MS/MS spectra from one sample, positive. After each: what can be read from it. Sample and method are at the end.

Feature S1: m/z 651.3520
70.0655 100 C4H8N+
72.0811 7 C4H10N+
86.0966 80 C5H12N+
116.0708 18 C5H10NO2+
120.0810 37 C8H10N+
167.0704 34 C9H11O3+
181.0499 9 C9H9O4+
215.0704 23 C13H11O3+
230.1291 20 C13H16N3O+
231.1131 32 C13H15N2O2+
248.1396 35 C13H18N3O2+
250.1442 11
258.1240 17 C14H16N3O2+
259.1083 11 C14H15N2O3+
263.1393 83 C14H19N2O3+
264.1427 11
267.1705 14 C14H23N2O3+
276.1346 30 C14H18N3O3+
351.1231 21 C21H19O5+
369.1338 10 C21H21O6+
372.1923 9 C20H26N3O4+
389.2188 22 C20H29N4O4+
Annotation: Ion C34H47N6O7+, likely [M+H]+ of C34H46N6O7; structure open. (p = 0.99). tR 3.2 min.

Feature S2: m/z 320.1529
67.0546 19 C5H7+
69.0702 18 C5H9+
71.0494 18 C4H7O+
81.0701 45 C6H9+
85.0650 22 C5H9O+
86.0966 18 C5H12N+
93.0700 46 C7H9+
95.0492 22 C6H7O+
95.0856 34 C7H11+
107.0857 38 C8H11+
109.0649 21 C7H9O+
109.1014 28 C8H13+
119.0857 22 C9H11+
121.1014 27
126.0221 100 C2H8NO3S+ (loss of C12H18O2)
133.1013 38
135.1170 66
149.1327 27 C11H17+ (loss of C3H9NO5S)
151.1118 20 C10H15O+ (loss of C4H11NO4S)
177.1275 40 C12H17O+ (loss of C2H9NO4S)
249.1849 20
302.1418 18 C14H24NO4S+ (loss of H2O)
Annotation: Ion formula C14H26NO5S+; adduct and structure open. (p = 0.98). tR 2.6 min.

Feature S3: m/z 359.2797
69.0703 16 C5H9+
81.0701 61 C6H9+
93.0700 21 C7H9+
95.0856 48 C7H11+
99.0805 12 C6H11O+
105.0336 34 C7H5O+
107.0856 25 C8H11+
109.0649 12 C7H9O+
109.1013 44 C8H13+
119.0857 14 C9H11+
121.1013 35
123.1169 25 C9H15+
135.1169 29
137.1327 24 C10H17+
147.1170 12 C11H15+
149.1327 22 C11H17+
163.0755 100 C10H11O2+ (loss of C10H28O3)
177.1640 15 C13H21+ (loss of C7H18O5)
249.1851 14
265.1800 12
305.2476 32 C20H33O2+ (loss of 3 H2O)
323.2581 20 C20H35O3+ (loss of 2 H2O)
Annotation: Ion formula C20H39O5+; adduct and structure open. (p = 0.99). tR 3.5 min.

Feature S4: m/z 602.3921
70.0656 81 C4H8N+
86.0966 56 C5H12N+
116.0708 18 C5H10NO2+
120.0810 19 C8H10N+
137.0600 5 C8H9O2+
148.0042 4
199.1806 26 C11H23N2O+
200.0917 4
219.0655 7 C12H11O4+
227.1757 25 C12H23N2O2+
251.1395 5 C13H19N2O3+
263.1394 100 C14H19N2O3+
264.1429 15
295.1661 4 C15H23N2O4+
313.1072 12 C18H17O5+
313.1764 9 C15H25N2O5+
323.1601 4
331.1180 3
341.1716 4 C16H25N2O6+
376.2232 4
Annotation: Ion C32H52N5O6+, likely [M+H]+ of C32H51N5O6; structure open. (p = 0.96). tR 3.4 min.

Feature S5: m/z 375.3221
67.0547 34 C5H7+
69.0703 30 C5H9+
70.0655 100 C4H8N+
79.0545 34 C6H7+
81.0701 70 C6H9+
93.0700 94 C7H9+
95.0856 67 C7H11+
107.0856 46 C8H11+
109.1013 50 C8H13+
121.1014 59
123.1171 32 C9H15+
133.1013 31
135.1170 68
147.1171 27 C11H15+
149.1328 34 C11H17+
277.2165 67
291.1959 30
303.2322 29
310.2746 100 C19H36NO2+ (loss of CH7NO2)
339.3007 36 C20H39N2O2+ (loss of 2 H2O)
357.3116 75 C20H41N2O3+ (loss of H2O)
375.3223 29 C20H43N2O4+ (precursor)
Annotation: Tentative composition C20H43N2O4+. (p = 0.74). tR 3.9 min.

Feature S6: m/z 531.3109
81.0701 7 C6H9+
89.0598 7
95.0857 7 C7H11+
107.0856 6 C8H11+
110.0715 10
121.1013 7
126.0221 100 C2H8NO3S+
133.1013 6
145.1014 7 C11H13+
147.1171 10 C11H15+
156.0772 5
159.1171 10 C12H15+
161.1327 9 C12H17+
199.1484 7 C15H19+
208.0641 16 C7H14NO4S+
213.1638 6 C16H21+
227.1433 6 C16H19O+
319.2425 11
335.2373 15
337.2531 17
462.2678 10
480.2784 17
Annotation: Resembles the [M+NH4]+ spectrum of taurohyocholic acid (CC(CCC(=O)NCCS(=O)(=O)O)C1CCC2C3C(O)C(O)C4CC(O)CCC4(C)C3CCC12C, m/z 533.3255); the precursor differs by -H2. Likely C26H43NO7S, observed as [M+NH4]+. Treat the relationship as a lead only. tR 3.0 min.

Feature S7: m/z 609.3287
70.0656 14 C4H8N+
86.0966 18 C5H12N+
116.0707 21 C5H10NO2+
120.0809 16 C8H10N+
126.0220 13
166.0864 16 C9H12NO2+
180.1022 12 C10H14NO2+
271.1439 10 C16H19N2O2+
287.1389 12 C16H19N2O3+
299.1395 42 C17H19N2O3+
301.1552 22 C17H21N2O3+
331.1654 26 C18H23N2O4+
335.2375 16 C24H31O+
343.1657 42 C19H23N2O4+
344.1727 38 C19H24N2O4+•
359.1606 90 C19H23N2O5+
360.1652 41
394.2133 12 C23H28N3O3+
466.2345 100 C26H32N3O5+ (loss of C7H13NO2)
467.2395 48
468.2489 25 C26H34N3O5+ (loss of C7H11NO2)
478.2628 10 C32H34N2O2+•
Annotation: Ion C33H45N4O7+, likely [M+H]+ of C33H44N4O7; structure open. (p = 0.97). tR 3.1 min.

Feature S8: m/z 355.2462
67.0546 4 C5H7+
69.0703 7 C5H9+
81.0701 18 C6H9+
83.0857 6 C6H11+
93.0700 8 C7H9+
95.0856 12 C7H11+
105.0700 7 C8H9+
107.0856 12 C8H11+
109.1013 10 C8H13+
119.0857 7 C9H11+
121.1013 11
123.1170 11 C9H15+
131.0859 5 C10H11+
133.1013 10
135.1170 7
145.1014 10 C11H13+
147.1170 9 C11H15+
149.1327 5 C11H17+
159.1170 11 C12H15+ (loss of C6H21NaO5)
189.1640 6 C14H21+ (loss of C4H15NaO5)
319.2261 4
355.2458 100 C18H36NaO5+ (precursor)
Annotation: Ion C18H36NaO5+, likely [M+Na]+ of C18H36O5; structure open. This ion alone may not settle the call. (p = 0.92). tR 3.9 min.

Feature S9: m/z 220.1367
55.0548 19 C4H7+ (loss of C6H15NO2S)
58.0657 12 C3H8N+ (loss of C7H14O2S)
61.0112 21 C2H5S+ (loss of C8H17NO2)
67.0546 12 C5H7+ (loss of C5H15NO2S)
69.0703 8 C5H9+ (loss of C5H13NO2S)
81.0701 11 C6H9+ (loss of C4H13NO2S)
83.0858 21 C6H11+ (loss of C4H11NO2S)
90.0552 11 C3H8NO2+ (loss of C7H14S)
91.0543 9 C7H7+ (loss of C3H15NO2S)
97.1014 79 C7H13+ (loss of C3H9NO2S)
105.0701 17 C8H9+ (loss of C2H13NO2S)
107.0857 14 C8H11+ (loss of C2H11NO2S)
119.0495 12
119.0858 9 C9H11+ (loss of CH11NO2S)
125.0963 100 C8H13O+ (loss of C2H9NOS)
126.0998 8
143.1070 30 C8H15O2+ (loss of C2H7NS)
159.1172 7
161.1324 12
178.1230 14
203.1103 97 C10H19O2S+ (loss of NH3)
204.1137 8
Annotation: Ion formula C10H22NO2S+; adduct and structure open. (p = 0.96). tR 2.9 min.

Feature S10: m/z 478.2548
70.0655 7 C4H8N+
86.0966 8 C5H12N+
116.0708 42 C5H10NO2+
120.0809 100 C8H10N+
121.0843 9
126.0221 7
188.1283 23 C9H18NO3+
216.1233 6 C10H18NO4+
234.1493 5 C14H20NO2+
263.1392 13 C14H19N2O3+
Annotation: Ion C24H36N3O7+, likely [M+H]+ of C24H35N3O7; structure open. Class: Carboxylic acids and derivatives. (p = 0.97). tR 3.3 min.

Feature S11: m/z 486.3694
81.0702 46 C6H9+
86.0967 37 C5H12N+
93.0700 28 C7H9+
95.0493 26 C6H7O+
95.0606 63 C5H7N2+
95.0857 46 C7H11+
107.0856 45 C8H11+
109.1015 40 C8H13+
112.0871 100 C5H10N3+
119.0858 22 C9H11+
121.1012 29
123.1170 22 C9H15+
131.0857 22 C10H11+
133.1014 23
135.1170 23
144.1021 28 C7H14NO2+
145.1014 26 C11H13+
147.1170 34 C11H15+
159.1172 25 C12H15+
450.3486 28 C29H44N3O+ (loss of 2 H2O)
468.3593 30 C29H46N3O2+ (loss of H2O)
486.3704 73 C29H48N3O3+ (precursor)
Annotation: Ion C29H48N3O3+, likely [M+H]+ of C29H47N3O3; structure open. (p = 0.74). tR 3.8 min.

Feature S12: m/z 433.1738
69.0703 12 C5H9+
70.0655 41 C4H8N+
81.0701 19 C6H9+
86.0966 50 C5H12N+
93.0700 13 C7H9+
95.0856 16 C7H11+
107.0856 16 C8H11+
109.1013 20 C8H13+
116.0707 45 C5H10NO2+
119.0857 13 C9H11+
120.0657 26 C4H10NO3+
120.0810 89 C8H10N+
121.1013 14
123.1170 10 C9H15+
124.0395 19 C6H6NO2+
133.1013 15
135.0806 10 C9H11O+
145.1014 11 C11H13+
146.0814 10 C6H12NO3+
149.0964 11 C10H13O+
415.3189 11
433.1739 100 C23H26N2NaO5+ (precursor)
Annotation: Ion C23H26N2NaO5+, likely [M+Na]+ of C23H26N2O5; structure open. This ion alone may not settle the call. (p = 0.92). tR 3.2 min.

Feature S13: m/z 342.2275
67.0547 13 C5H7+
81.0701 35 C6H9+
86.0966 45 C5H12N+
93.0700 22 C7H9+
95.0857 32 C7H11+
105.0337 71 C7H5O+
105.0701 20 C8H9+
107.0857 21 C8H11+
109.1013 19 C8H13+
111.0806 13 C7H11O+
116.0708 29 C5H10NO2+
119.0857 24 C9H11+
121.1014 21
131.0858 13 C10H11+
132.1021 36 C6H14NO2+
133.1013 25
135.1171 16
147.1170 22 C11H15+ (loss of C7H17NO5)
163.0756 100 C10H11O2+ (loss of C8H21NO3)
175.1120 18 C12H15O+ (loss of C6H17NO4)
193.1225 19 C12H17O2+ (loss of C6H15NO3)
289.1797 12 C18H25O3+ (loss of 2 H2O + NH3)
Annotation: Ion C18H32NO5+, likely [M+H]+ of C18H31NO5; structure open. (p = 0.95). tR 2.9 min.

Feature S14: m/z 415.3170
67.0546 20 C5H7+
70.0655 39 C4H8N+
72.0811 100 C4H10N+
79.0545 15 C6H7+
81.0701 34 C6H9+
86.0966 22 C5H12N+
95.0856 23 C7H11+
109.1013 14 C8H13+
121.1013 17
131.0494 14 C9H7O+
145.0651 15 C10H9O+
171.0805 15 C12H11O+
239.1757 31 C13H23N2O2+ (loss of C9H20O3)
240.1596 38 C13H22NO3+ (loss of C9H21NO2)
255.1747 25
257.1862 60 C13H25N2O3+ (loss of C9H18O2)
319.2247 29
343.2747 18 C22H35N2O+ (loss of H8O4)
361.2855 24 C22H37N2O2+ (loss of 3 H2O)
379.2960 16 C22H39N2O3+ (loss of 2 H2O)
397.3066 33 C22H41N2O4+ (loss of H2O)
415.3168 24 C22H43N2O5+ (precursor)
Annotation: Ion C22H43N2O5+, likely [M+H]+ of C22H42N2O5; structure open. (p = 0.86). tR 3.2 min.

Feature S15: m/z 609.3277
108.0809 8 C7H10N+
148.0759 25 C9H10NO+
149.0791 4
150.0916 14 C9H12NO+
166.0865 100 C9H12NO2+
167.0898 16
168.1021 50 C9H14NO2+
169.1055 5
180.1021 4 C10H14NO2+
273.1599 5 C16H21N2O2+
275.1760 6 C16H23N2O2+
291.1706 17 C16H23N2O3+
292.1741 5
293.1864 21 C16H25N2O3+
294.1898 3
Annotation: Ion formula C33H45N4O7+; adduct and structure open. (p = 0.96). tR 3.8 min.

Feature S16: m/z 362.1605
67.0546 27 C5H7+
69.0703 13 C5H9+
70.0655 35
72.0811 100
79.0545 13 C6H7+
81.0701 38 C6H9+
93.0700 19 C7H9+
95.0856 28 C7H11+
107.0857 17 C8H11+
109.1014 17 C8H13+
119.0857 13 C9H11+
121.1012 12
163.0755 14 C10H11O2+ (loss of C9H13NO4)
167.0703 13 C9H11O3+ (loss of C10H13NO3)
211.0755 12 C14H11O2+ (loss of C5H13NO4)
253.0862 64 C16H13O3+ (loss of C3H11NO3)
257.1902 15
285.1124 57 C17H17O4+ (loss of C2H7NO2)
327.1230 27 C19H19O5+ (loss of H2O + NH3)
328.2637 12
344.2589 29
346.2747 22
Annotation: Ion formula C19H24NO6+; adduct and structure open. (p = 0.92). tR 3.9 min.

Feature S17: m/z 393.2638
67.0546 25 C5H7+
70.0655 29
81.0701 45 C6H9+
93.0700 39 C7H9+
95.0856 53 C7H11+
99.0806 22 C6H11O+
107.0856 40 C8H11+
109.1013 25 C8H13+
119.0857 23 C9H11+
121.1013 32
133.1014 24
135.1169 34
147.1169 28 C11H15+
151.1119 22 C10H15O+
161.1327 25 C12H17+
275.2007 28 C18H27O2+ (loss of C5H10O3)
277.2166 88 C18H29O2+ (loss of C5H8O3)
321.2222 37 C23H29O+ (loss of H8O4)
339.2325 58 C23H31O2+ (loss of 3 H2O)
357.2423 26 C23H33O3+ (loss of 2 H2O)
375.2530 100 C23H35O4+ (loss of H2O)
376.2565 25
Annotation: Precursor ion composition C23H37O5+; no structure assigned. tR 3.6 min.

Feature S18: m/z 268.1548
76.0397 34 C2H6NO2+ (loss of C12H16O2)
79.0546 13 C6H7+ (loss of C8H15NO4)
81.0702 23 C6H9+ (loss of C8H13NO4)
91.0544 23 C7H7+ (loss of C7H15NO4)
93.0701 25 C7H9+ (loss of C7H13NO4)
95.0857 15 C7H11+ (loss of C7H11NO4)
105.0701 37 C8H9+ (loss of C6H13NO4)
107.0493 12 C7H7O+ (loss of C7H15NO3)
107.0858 16 C8H11+ (loss of C6H11NO4)
109.0651 17 C7H9O+ (loss of C7H13NO3)
119.0860 24 C9H11+ (loss of C5H11NO4)
121.1013 13
131.0858 23 C10H11+ (loss of C4H11NO4)
133.1015 100
135.0807 12 C9H11O+ (loss of C5H11NO3)
145.1015 15 C11H13+ (loss of C3H9NO4)
147.1171 55 C11H15+ (loss of C3H7NO4)
149.0965 12 C10H13O+ (loss of C4H9NO3)
151.1121 53 C10H15O+ (loss of C4H7NO3)
175.1121 27 C12H15O+ (loss of C2H7NO3)
193.1224 12 C12H17O2+ (loss of C2H5NO2)
252.1598 20
Annotation: Ion formula C14H22NO4+; adduct and structure open. Class: Carboxylic acids and derivatives. (p = 1.00). tR 2.8 min.

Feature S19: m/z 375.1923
67.0547 5 C5H7+
69.0703 5 C5H9+
72.0812 6 C4H10N+
81.0701 9 C6H9+
86.0966 10 C5H12N+
91.0543 7 C7H7+
93.0700 6 C7H9+
95.0856 6 C7H11+
99.0806 4 C6H11O+
107.0856 5 C8H11+
109.0650 6 C7H9O+
109.1013 5 C8H13+
119.0857 4 C9H11+
121.1013 7
182.1178 13 C10H16NO2+ (loss of C10H11NO3)
216.1023 100 C13H14NO2+ (loss of C7H13NO3)
217.1058 13
228.0480 19
263.0917 12 C14H15O5+ (loss of C6H12N2)
278.1154 14 C15H18O5+•
329.1867 6 C19H25N2O3+ (loss of CH2O2)
359.2696 5
Annotation: Ion C20H27N2O5+, likely [M+H]+ of C20H26N2O5; structure open. (p = 0.97). tR 3.6 min.

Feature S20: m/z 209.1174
55.0184 18 C3H3O+ (loss of C9H14O2)
67.0547 37 C5H7+ (loss of C7H10O3)
81.0702 27 C6H9+ (loss of C6H8O3)
83.0494 59 C5H7O+ (loss of C7H10O2)
93.0700 37 C7H9+ (loss of C5H8O3)
95.0857 24 C7H11+ (loss of C5H6O3)
97.0649 17 C6H9O+ (loss of C6H8O2)
105.0337 24
107.0856 25 C8H11+ (loss of C4H6O3)
111.0442 100 C6H7O2+ (loss of C6H10O)
111.0806 37 C7H11O+ (loss of C5H6O2)
121.1013 23
124.0760 22
135.1170 28
145.1013 23
149.0600 55 C9H9O2+ (loss of C3H8O)
151.1119 25
153.1276 42
163.1120 44
181.1224 26 C11H17O2+ (loss of CO)
191.1068 29 C12H15O2+ (loss of H2O)
209.1175 21 C12H17O3+ (precursor)
Annotation: Level 3: related to the [M+H-2H2O]+ ion of Dihydrojasmonic Acid, CCCCCC1C(=O)CCC1CC(=O)O, with +O2 (+31.9898 Da). Ion formula C12H17O3+. Treat the relationship as a lead only. tR 3.1 min.

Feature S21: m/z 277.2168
67.0547 50 C5H7+
69.0703 30 C5H9+
71.0859 17 C5H11+
79.0545 36 C6H7+ (loss of C12H22O2)
81.0701 62 C6H9+ (loss of C12H20O2)
83.0857 20 C6H11+ (loss of C12H18O2)
91.0544 18 C7H7+ (loss of C11H22O2)
93.0700 70 C7H9+ (loss of C11H20O2)
95.0856 56 C7H11+ (loss of C11H18O2)
99.0806 16 C6H11O+ (loss of C12H18O)
105.0701 24 C8H9+ (loss of C10H20O2)
107.0857 48 C8H11+ (loss of C10H18O2)
109.1014 30 C8H13+ (loss of C10H16O2)
119.0857 30 C9H11+ (loss of C9H18O2)
121.1014 65
133.1014 29
135.1170 53
147.1172 23 C11H15+ (loss of C7H14O2)
149.1326 25 C11H17+ (loss of C7H12O2)
161.1328 19 C12H17+ (loss of C6H12O2)
223.1700 21
277.2166 100 C18H29O2+ (precursor)
Annotation: C18H28O2, seen as [M+H]+: FA 18:4. tR 3.4 min.

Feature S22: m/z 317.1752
69.0703 52 C5H9+
81.0702 78 C6H9+
93.0700 73 C7H9+
95.0856 95 C7H11+
97.0649 60 C6H9O+
107.0857 85 C8H11+
109.1013 79 C8H13+
119.0857 54 C9H11+ (loss of C10H14O4)
121.1013 78
123.1170 100 C9H15+ (loss of C10H10O4)
149.0600 49 C9H9O2+ (loss of C10H16O2)
151.1119 50 C10H15O+ (loss of C9H10O3)
159.1171 57 C12H15+ (loss of C7H10O4)
161.1326 47 C12H17+ (loss of C7H8O4)
177.0548 86 C10H9O3+ (loss of C9H16O)
187.1119 52 C13H15O+ (loss of C6H10O3)
195.0654 73 C10H11O4+ (loss of C9H14)
229.1228 63 C15H17O2+ (loss of C4H8O2)
245.1285 54
275.1281 53 C16H19O4+ (loss of C3H6)
287.1392 84
299.1649 50 C19H23O3+ (loss of H2O)
Annotation: Ion formula C19H25O4+; adduct and structure open. (p = 0.98). tR 3.3 min.

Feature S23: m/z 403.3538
55.0549 15 C4H7+
67.0547 16 C5H7+
69.0703 21 C5H9+
72.0812 75 C4H10N+
81.0701 39 C6H9+
93.0700 26 C7H9+
95.0857 44 C7H11+
107.0857 23 C8H11+
109.1014 31 C8H13+
119.0857 17 C9H11+
121.1014 30
123.1170 19 C9H15+
126.0221 26
133.1014 19
135.1170 15
147.1172 15 C11H15+
149.1324 17 C11H17+
305.2476 14
350.3059 23 C22H40NO2+ (loss of 2 H2O + NH3)
368.3163 24 C22H42NO3+ (loss of H2O + NH3)
385.3429 23 C22H45N2O3+ (loss of H2O)
403.3536 100 C22H47N2O4+ (precursor)
Annotation: Ion formula C22H47N2O4+; adduct and structure open. Class: Fatty Acyls. (p = 0.98). tR 3.7 min.

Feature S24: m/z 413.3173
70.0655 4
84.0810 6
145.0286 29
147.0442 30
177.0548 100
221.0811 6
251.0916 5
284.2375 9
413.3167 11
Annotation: No confident match or formula. tR 3.7 min.

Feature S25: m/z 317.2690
67.0546 45 C5H7+
71.0495 48 C4H7O+
79.0545 23 C6H7+
81.0701 91 C6H9+
93.0701 46 C7H9+
95.0856 82 C7H11+
97.0649 43 C6H9O+
107.0857 41 C8H11+
109.1014 60 C8H13+
119.0857 36 C9H11+ (loss of C9H26O4)
121.1013 100
123.1170 35 C9H15+ (loss of C9H22O4)
133.1015 34
135.1169 55
149.0963 27 C10H13O+ (loss of C8H24O3)
163.1486 25 C12H19+ (loss of C6H18O4)
201.1640 34 C15H21+ (loss of C3H16O4)
215.0818 25
237.1850 24 C15H25O2+ (loss of C3H12O2)
247.1697 50
263.2374 25 C18H31O+ (loss of 3 H2O)
265.1798 34
Annotation: Ion C18H37O4+, likely [M+H]+ of C18H36O4; structure open. (p = 0.93). tR 3.2 min.

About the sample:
Organism: Mus musculus
MS platform: Q Exactive
Preparation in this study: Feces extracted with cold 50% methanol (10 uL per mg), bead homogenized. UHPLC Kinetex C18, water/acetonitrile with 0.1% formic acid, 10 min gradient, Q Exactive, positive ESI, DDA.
Method: C18 positive mode DDA Q Exactive
Material: feces
Study: Maternal Infant Mouse Antibiotics
Keywords: antibiotics, milk
MassIVE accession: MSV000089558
